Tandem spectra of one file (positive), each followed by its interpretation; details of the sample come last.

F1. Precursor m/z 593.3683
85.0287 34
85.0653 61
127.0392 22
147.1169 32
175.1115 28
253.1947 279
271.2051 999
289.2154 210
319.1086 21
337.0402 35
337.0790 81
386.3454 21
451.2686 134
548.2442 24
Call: Likely formula C33H52O9 ([M+H]+, ion C33H53O9+). Class: Steroids and steroid derivatives. Eluted at 6.4 min.
Assigned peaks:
- 451.2686: C25H39O7+ loss of C8H14O2
- 289.2154: C19H29O2+
- 271.2051: C19H27O+
- 253.1947: C19H25+
- 85.0653: C5H9O+

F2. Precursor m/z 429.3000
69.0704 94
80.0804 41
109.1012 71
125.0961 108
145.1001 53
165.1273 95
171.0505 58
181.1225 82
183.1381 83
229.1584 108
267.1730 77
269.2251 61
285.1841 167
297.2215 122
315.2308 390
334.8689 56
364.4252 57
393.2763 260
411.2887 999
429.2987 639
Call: Ion formula C27H41O4+; adduct and structure open. Eluted at 6.5 min.
Assigned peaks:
- 429.2987: C27H41O4+ precursor
- 411.2887: C27H39O3+ loss of H2O
- 315.2308: C21H31O2+ loss of C6H10O2
- 297.2215: C21H29O+ loss of C6H12O3
- 285.1841: C19H25O2+ loss of C8H16O2
- 269.2251: C20H29+ loss of C7H12O4
- 267.1730: C19H23O+ loss of C8H18O3
- 229.1584: C16H21O+
- 183.1381: C11H19O2+
- 181.1225: C11H17O2+
- 165.1273: C11H17O+
- 125.0961: C8H13O+
- 109.1012: C8H13+
- 69.0704: C5H9+

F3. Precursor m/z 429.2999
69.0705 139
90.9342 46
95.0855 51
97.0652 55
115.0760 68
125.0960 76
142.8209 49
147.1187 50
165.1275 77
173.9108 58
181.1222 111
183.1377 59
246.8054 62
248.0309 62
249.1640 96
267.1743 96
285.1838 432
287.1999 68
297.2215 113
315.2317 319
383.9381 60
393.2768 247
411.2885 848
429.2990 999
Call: Ion formula C27H41O4+; adduct and structure open. Eluted at 6.5 min.
Assigned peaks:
- 429.2990: C27H41O4+ precursor
- 411.2885: C27H39O3+ loss of H2O
- 393.2768: C27H37O2+ loss of 2 H2O
- 315.2317: C21H31O2+ loss of C6H10O2
- 297.2215: C21H29O+ loss of C6H12O3
- 287.1999: C19H27O2+ loss of C8H14O2
- 285.1838: C19H25O2+ loss of C8H16O2
- 267.1743: C19H23O+ loss of C8H18O3
- 183.1377: C11H19O2+
- 181.1222: C11H17O2+
- 165.1275: C11H17O+
- 125.0960: C8H13O+
- 115.0760: C6H11O2+
- 97.0652: C6H9O+
- 95.0855: C7H11+
- 69.0705: C5H9+

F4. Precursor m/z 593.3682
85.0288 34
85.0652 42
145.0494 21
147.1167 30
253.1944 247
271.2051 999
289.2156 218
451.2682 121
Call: Likely formula C33H52O9 ([M+H]+, ion C33H53O9+). Class: Steroids and steroid derivatives. Eluted at 6.4 min.
Assigned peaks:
- 451.2682: C25H39O7+ loss of C8H14O2
- 289.2156: C19H29O2+
- 271.2051: C19H27O+
- 253.1944: C19H25+
- 85.0652: C5H9O+

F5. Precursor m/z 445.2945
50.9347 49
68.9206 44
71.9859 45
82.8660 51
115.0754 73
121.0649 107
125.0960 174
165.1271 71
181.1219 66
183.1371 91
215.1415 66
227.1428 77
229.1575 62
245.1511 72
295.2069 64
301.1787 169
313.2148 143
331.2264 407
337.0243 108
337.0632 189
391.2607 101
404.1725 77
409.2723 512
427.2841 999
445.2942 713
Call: Ion formula C27H41O5+; adduct and structure open. Eluted at 6.4 min.
Assigned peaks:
- 445.2942: C27H41O5+ precursor
- 427.2841: C27H39O4+ loss of H2O
- 409.2723: C27H37O3+ loss of 2 H2O
- 331.2264: C21H31O3+ loss of C6H10O2
- 313.2148: C21H29O2+ loss of C6H12O3
- 301.1787: C19H25O3+ loss of C8H16O2
- 295.2069: C21H27O+ loss of C6H14O4
- 229.1575: C16H21O+
- 227.1428: C16H19O+
- 183.1371: C11H19O2+
- 181.1219: C11H17O2+
- 165.1271: C11H17O+
- 125.0960: C8H13O+
- 121.0649: C8H9O+
- 115.0754: C6H11O2+

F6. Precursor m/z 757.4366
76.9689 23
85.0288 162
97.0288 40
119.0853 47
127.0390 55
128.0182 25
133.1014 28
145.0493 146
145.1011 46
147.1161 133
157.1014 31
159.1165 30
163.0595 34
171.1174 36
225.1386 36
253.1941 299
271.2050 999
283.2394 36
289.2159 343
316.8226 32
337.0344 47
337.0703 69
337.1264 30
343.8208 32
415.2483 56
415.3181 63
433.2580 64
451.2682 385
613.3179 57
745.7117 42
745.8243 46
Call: Likely formula C39H64O14 ([M+H]+, ion C39H65O14+). Class: Steroids and steroid derivatives. Eluted at 6.4 min.
Assigned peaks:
- 451.2682: C25H39O7+
- 433.2580: C25H37O6+
- 415.2483: C25H35O5+
- 337.0703: C19H13O6+
- 289.2159: C19H29O2+
- 271.2050: C19H27O+
- 253.1941: C19H25+
- 147.1161: C11H15+
- 145.1011: C11H13+
- 145.0493: C6H9O4+
- 127.0390: C6H7O3+
- 119.0853: C9H11+
- 85.0288: C4H5O2+

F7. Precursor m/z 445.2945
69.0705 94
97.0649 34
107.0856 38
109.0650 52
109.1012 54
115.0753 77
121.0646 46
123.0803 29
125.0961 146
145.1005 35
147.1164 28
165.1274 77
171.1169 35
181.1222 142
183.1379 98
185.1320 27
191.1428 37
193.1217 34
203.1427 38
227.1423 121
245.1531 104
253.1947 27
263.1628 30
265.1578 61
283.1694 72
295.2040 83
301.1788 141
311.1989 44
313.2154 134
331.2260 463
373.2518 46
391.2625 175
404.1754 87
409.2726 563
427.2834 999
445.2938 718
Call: Ion formula C27H41O5+; adduct and structure open. Eluted at 6.4 min.
Assigned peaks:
- 445.2938: C27H41O5+ precursor
- 427.2834: C27H39O4+ loss of H2O
- 409.2726: C27H37O3+ loss of 2 H2O
- 391.2625: C27H35O2+ loss of 3 H2O
- 373.2518: C27H33O+ loss of H8O4
- 331.2260: C21H31O3+ loss of C6H10O2
- 313.2154: C21H29O2+ loss of C6H12O3
- 311.1989: C21H27O2+ loss of C6H14O3
- 301.1788: C19H25O3+ loss of C8H16O2
- 295.2040: C21H27O+ loss of C6H14O4
- 283.1694: C19H23O2+ loss of C8H18O3
- 245.1531: C16H21O2+
- 227.1423: C16H19O+
- 183.1379: C11H19O2+
- 181.1222: C11H17O2+
- 165.1274: C11H17O+
- 125.0961: C8H13O+
- 121.0646: C8H9O+
- 115.0753: C6H11O2+
- 109.1012: C8H13+
- 109.0650: C7H9O+
- 69.0705: C5H9+

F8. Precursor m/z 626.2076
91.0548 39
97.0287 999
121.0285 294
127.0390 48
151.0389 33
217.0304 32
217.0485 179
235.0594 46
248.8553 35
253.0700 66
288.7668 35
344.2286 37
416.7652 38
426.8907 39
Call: Likely formula C28H32O15 ([M+NH4]+, ion C28H36NO15+). Eluted at 6.3 min.
Candidates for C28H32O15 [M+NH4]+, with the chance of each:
- O=C(O)CC(=O)OCC1OC(OCc2ccccc2)C(OC2OCC(O)(COC(=O)c3ccc(O)cc3)C2O)C(O)C1O (in silico) 0.15
- none of these 0.85
Assigned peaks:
- 253.0700: C12H13O6+
- 235.0594: C12H11O5+
- 217.0485: C12H9O4+
- 127.0390: C6H7O3+
- 121.0285: C7H5O2+
- 97.0287: C5H5O2+

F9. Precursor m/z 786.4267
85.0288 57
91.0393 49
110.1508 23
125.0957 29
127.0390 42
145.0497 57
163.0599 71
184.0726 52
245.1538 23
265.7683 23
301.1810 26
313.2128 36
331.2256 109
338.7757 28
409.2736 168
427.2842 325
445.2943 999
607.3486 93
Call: Likely formula C39H60O15 ([M+NH4]+, ion C39H64NO15+). Class: Steroids and steroid derivatives. Eluted at 6.4 min.
Assigned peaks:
- 607.3486: C33H51O10+ loss of C6H13NO5
- 445.2943: C27H41O5+
- 427.2842: C27H39O4+
- 409.2736: C27H37O3+
- 331.2256: C21H31O3+
- 163.0599: C6H11O5+
- 145.0497: C6H9O4+
- 127.0390: C6H7O3+
- 91.0393: C3H7O3+
- 85.0288: C4H5O2+

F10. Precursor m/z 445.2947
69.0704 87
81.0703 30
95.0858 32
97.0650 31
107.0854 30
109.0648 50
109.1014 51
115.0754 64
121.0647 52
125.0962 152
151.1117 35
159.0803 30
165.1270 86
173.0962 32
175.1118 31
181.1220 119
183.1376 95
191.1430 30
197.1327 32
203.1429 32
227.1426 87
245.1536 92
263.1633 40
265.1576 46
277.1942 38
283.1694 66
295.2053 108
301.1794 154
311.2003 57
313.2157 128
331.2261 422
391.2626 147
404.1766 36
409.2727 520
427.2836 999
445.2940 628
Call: Ion formula C27H41O5+; adduct and structure open. Eluted at 6.4 min.
Assigned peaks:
- 445.2940: C27H41O5+ precursor
- 427.2836: C27H39O4+ loss of H2O
- 409.2727: C27H37O3+ loss of 2 H2O
- 391.2626: C27H35O2+ loss of 3 H2O
- 331.2261: C21H31O3+ loss of C6H10O2
- 313.2157: C21H29O2+ loss of C6H12O3
- 311.2003: C21H27O2+ loss of C6H14O3
- 301.1794: C19H25O3+ loss of C8H16O2
- 295.2053: C21H27O+ loss of C6H14O4
- 283.1694: C19H23O2+ loss of C8H18O3
- 245.1536: C16H21O2+
- 227.1426: C16H19O+
- 183.1376: C11H19O2+
- 181.1220: C11H17O2+
- 165.1270: C11H17O+
- 125.0962: C8H13O+
- 121.0647: C8H9O+
- 115.0754: C6H11O2+
- 109.1014: C8H13+
- 109.0648: C7H9O+
- 69.0704: C5H9+

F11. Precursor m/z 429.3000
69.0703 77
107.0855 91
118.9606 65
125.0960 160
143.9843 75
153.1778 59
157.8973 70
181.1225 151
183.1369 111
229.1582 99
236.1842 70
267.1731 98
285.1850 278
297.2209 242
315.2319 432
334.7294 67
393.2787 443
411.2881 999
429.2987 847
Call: Ion formula C27H41O4+; adduct and structure open. Eluted at 6.5 min.
Assigned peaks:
- 429.2987: C27H41O4+ precursor
- 411.2881: C27H39O3+ loss of H2O
- 393.2787: C27H37O2+ loss of 2 H2O
- 315.2319: C21H31O2+ loss of C6H10O2
- 297.2209: C21H29O+ loss of C6H12O3
- 285.1850: C19H25O2+ loss of C8H16O2
- 267.1731: C19H23O+ loss of C8H18O3
- 229.1582: C16H21O+
- 181.1225: C11H17O2+
- 125.0960: C8H13O+
- 107.0855: C8H11+
- 69.0703: C5H9+

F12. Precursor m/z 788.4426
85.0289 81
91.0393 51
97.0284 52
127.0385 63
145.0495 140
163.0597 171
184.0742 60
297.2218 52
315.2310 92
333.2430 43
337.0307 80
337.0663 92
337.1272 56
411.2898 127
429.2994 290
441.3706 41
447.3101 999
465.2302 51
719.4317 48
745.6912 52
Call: Likely formula C39H62O15 ([M+NH4]+, ion C39H66NO15+). Class: Steroids and steroid derivatives. Eluted at 6.5 min.
Candidates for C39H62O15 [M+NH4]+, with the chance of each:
- CC1CCC2(OC1)OC1CC3C4CCC5CC(OC6OC(CO)C(OC7OC(CO)C(O)C(O)C7O)C(O)C6O)C(O)CC5(C)C4CC(=O)C3(C)C1C2C (in silico) 0.11
- CC1CCC2(OC1)OC1CC3C4CCC5CC(OC6OC(CO)C(OC7OC(CO)C(O)C(O)C7O)C(O)C6O)CCC5(C)C4C(=O)C(O)C3(C)C1C2C 0.05
- none of these 0.84
Assigned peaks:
- 447.3101: C27H43O5+
- 441.3706: C30H49O2+
- 429.2994: C27H41O4+
- 411.2898: C27H39O3+
- 337.1272: C17H21O7+
- 333.2430: C21H33O3+
- 315.2310: C21H31O2+
- 297.2218: C21H29O+
- 163.0597: C6H11O5+
- 145.0495: C6H9O4+
- 127.0385: C6H7O3+
- 97.0284: C5H5O2+
- 91.0393: C3H7O3+
- 85.0289: C4H5O2+

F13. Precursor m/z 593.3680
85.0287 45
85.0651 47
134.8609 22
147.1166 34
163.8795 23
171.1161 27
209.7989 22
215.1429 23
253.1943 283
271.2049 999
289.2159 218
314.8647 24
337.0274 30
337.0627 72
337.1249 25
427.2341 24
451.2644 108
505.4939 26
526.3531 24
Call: Likely formula C33H52O9 ([M+H]+, ion C33H53O9+). Class: Steroids and steroid derivatives. Eluted at 6.4 min.
Assigned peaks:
- 289.2159: C19H29O2+
- 271.2049: C19H27O+
- 253.1943: C19H25+
- 85.0651: C5H9O+
- 85.0287: C4H5O2+

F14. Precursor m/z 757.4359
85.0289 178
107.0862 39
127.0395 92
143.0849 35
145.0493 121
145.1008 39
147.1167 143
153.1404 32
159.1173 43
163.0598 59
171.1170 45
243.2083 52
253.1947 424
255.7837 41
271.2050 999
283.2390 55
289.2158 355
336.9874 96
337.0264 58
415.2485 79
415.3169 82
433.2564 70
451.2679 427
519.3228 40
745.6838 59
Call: Likely formula C39H64O14 ([M+H]+, ion C39H65O14+). Class: Steroids and steroid derivatives. Eluted at 6.4 min.
Assigned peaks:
- 451.2679: C25H39O7+
- 433.2564: C25H37O6+
- 415.2485: C25H35O5+
- 289.2158: C19H29O2+
- 271.2050: C19H27O+
- 253.1947: C19H25+
- 171.1170: C13H15+
- 163.0598: C6H11O5+
- 159.1173: C12H15+
- 147.1167: C11H15+
- 145.0493: C6H9O4+
- 127.0395: C6H7O3+
- 85.0289: C4H5O2+

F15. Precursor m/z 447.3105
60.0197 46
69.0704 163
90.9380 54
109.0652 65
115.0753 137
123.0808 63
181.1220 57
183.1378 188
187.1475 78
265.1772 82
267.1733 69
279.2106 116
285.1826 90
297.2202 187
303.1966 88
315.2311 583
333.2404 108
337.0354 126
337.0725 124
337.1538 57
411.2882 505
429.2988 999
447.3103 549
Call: Ion formula C27H43O5+; adduct and structure open. Eluted at 6.4 min.
Candidates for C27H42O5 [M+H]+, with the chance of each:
- CC1CCC2(OC1)OC1CC3C4CC(=O)C5(O)CC(O)CCC5(C)C4CCC3(C)C1C2C 0.13
- Porrigenin B, CC1CCC2(OC1)OC1CC3C4CC(O)C5CC(O)C(=O)CC5(C)C4CCC3(C)C1C2C 0.11
- CC1CCC2(OC1)OC1CC3C4CCC5CC(O)CCC5(C)C4C(O)C(=O)C3(C)C1C2C (in silico) 0.03
- none of these 0.73
Assigned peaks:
- 447.3103: C27H43O5+ precursor
- 429.2988: C27H41O4+ loss of H2O
- 411.2882: C27H39O3+ loss of 2 H2O
- 315.2311: C21H31O2+ loss of C6H12O3
- 303.1966: C19H27O3+ loss of C8H16O2
- 297.2202: C21H29O+ loss of C6H14O4
- 187.1475: C14H19+
- 183.1378: C11H19O2+
- 181.1220: C11H17O2+
- 123.0808: C8H11O+
- 115.0753: C6H11O2+
- 109.0652: C7H9O+
- 69.0704: C5H9+

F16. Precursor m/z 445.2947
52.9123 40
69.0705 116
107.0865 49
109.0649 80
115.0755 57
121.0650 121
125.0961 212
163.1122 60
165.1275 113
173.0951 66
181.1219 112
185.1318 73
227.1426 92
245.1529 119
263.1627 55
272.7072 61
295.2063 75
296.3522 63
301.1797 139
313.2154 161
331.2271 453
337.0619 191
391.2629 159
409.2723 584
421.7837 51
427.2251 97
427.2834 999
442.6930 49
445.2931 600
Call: Ion formula C27H41O5+; adduct and structure open. Eluted at 6.4 min.
Assigned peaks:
- 445.2931: C27H41O5+ precursor
- 427.2834: C27H39O4+ loss of H2O
- 409.2723: C27H37O3+ loss of 2 H2O
- 391.2629: C27H35O2+ loss of 3 H2O
- 331.2271: C21H31O3+ loss of C6H10O2
- 313.2154: C21H29O2+ loss of C6H12O3
- 301.1797: C19H25O3+ loss of C8H16O2
- 295.2063: C21H27O+ loss of C6H14O4
- 263.1627: C16H23O3+ loss of C11H18O2
- 245.1529: C16H21O2+
- 227.1426: C16H19O+
- 185.1318: C14H17+
- 181.1219: C11H17O2+
- 173.0951: C12H13O+
- 165.1275: C11H17O+
- 163.1122: C11H15O+
- 125.0961: C8H13O+
- 121.0650: C8H9O+
- 115.0755: C6H11O2+
- 109.0649: C7H9O+
- 69.0705: C5H9+

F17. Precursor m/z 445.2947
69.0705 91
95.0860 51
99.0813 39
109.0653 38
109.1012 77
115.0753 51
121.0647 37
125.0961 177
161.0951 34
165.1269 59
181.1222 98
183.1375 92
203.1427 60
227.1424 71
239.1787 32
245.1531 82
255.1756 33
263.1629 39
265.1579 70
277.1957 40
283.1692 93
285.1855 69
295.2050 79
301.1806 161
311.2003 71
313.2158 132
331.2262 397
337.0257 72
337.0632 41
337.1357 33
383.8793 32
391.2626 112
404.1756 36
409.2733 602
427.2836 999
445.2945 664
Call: Ion formula C27H41O5+; adduct and structure open. Eluted at 6.3 min.
Assigned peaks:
- 445.2945: C27H41O5+ precursor
- 427.2836: C27H39O4+ loss of H2O
- 409.2733: C27H37O3+ loss of 2 H2O
- 391.2626: C27H35O2+ loss of 3 H2O
- 331.2262: C21H31O3+ loss of C6H10O2
- 313.2158: C21H29O2+ loss of C6H12O3
- 311.2003: C21H27O2+ loss of C6H14O3
- 301.1806: C19H25O3+ loss of C8H16O2
- 295.2050: C21H27O+ loss of C6H14O4
- 285.1855: C19H25O2+ loss of C8H16O3
- 283.1692: C19H23O2+ loss of C8H18O3
- 245.1531: C16H21O2+
- 227.1424: C16H19O+
- 203.1427: C14H19O+
- 183.1375: C11H19O2+
- 181.1222: C11H17O2+
- 165.1269: C11H17O+
- 125.0961: C8H13O+
- 115.0753: C6H11O2+
- 109.1012: C8H13+
- 95.0860: C7H11+
- 69.0705: C5H9+

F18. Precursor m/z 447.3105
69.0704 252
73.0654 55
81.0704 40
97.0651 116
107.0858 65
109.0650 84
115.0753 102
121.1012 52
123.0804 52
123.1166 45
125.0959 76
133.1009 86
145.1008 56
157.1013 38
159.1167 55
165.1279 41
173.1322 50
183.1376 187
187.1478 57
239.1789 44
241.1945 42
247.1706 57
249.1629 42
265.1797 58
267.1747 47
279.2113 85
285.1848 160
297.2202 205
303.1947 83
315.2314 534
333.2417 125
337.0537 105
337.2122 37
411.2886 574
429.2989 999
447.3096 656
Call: Ion formula C27H43O5+; adduct and structure open. Eluted at 6.5 min.
Assigned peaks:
- 447.3096: C27H43O5+ precursor
- 429.2989: C27H41O4+ loss of H2O
- 411.2886: C27H39O3+ loss of 2 H2O
- 333.2417: C21H33O3+ loss of C6H10O2
- 315.2314: C21H31O2+ loss of C6H12O3
- 303.1947: C19H27O3+ loss of C8H16O2
- 297.2202: C21H29O+ loss of C6H14O4
- 285.1848: C19H25O2+ loss of C8H18O3
- 265.1797: C16H25O3+ loss of C11H18O2
- 241.1945: C18H25+
- 239.1789: C18H23+
- 187.1478: C14H19+
- 183.1376: C11H19O2+
- 173.1322: C13H17+
- 165.1279: C11H17O+
- 159.1167: C12H15+
- 145.1008: C11H13+
- 133.1009: C10H13+
- 125.0959: C8H13O+
- 123.1166: C9H15+
- 123.0804: C8H11O+
- 121.1012: C9H13+
- 115.0753: C6H11O2+
- 109.0650: C7H9O+
- 107.0858: C8H11+
- 97.0651: C6H9O+
- 81.0704: C6H9+
- 73.0654: C4H9O+
- 69.0704: C5H9+

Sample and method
Organism: Salvia apiana
Mass spectrometer: Orbitrap Fusion
Material: stem
Setting: botanical garden, adult live plants
Study: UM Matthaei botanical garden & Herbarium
Keywords: Plant peptides
Repository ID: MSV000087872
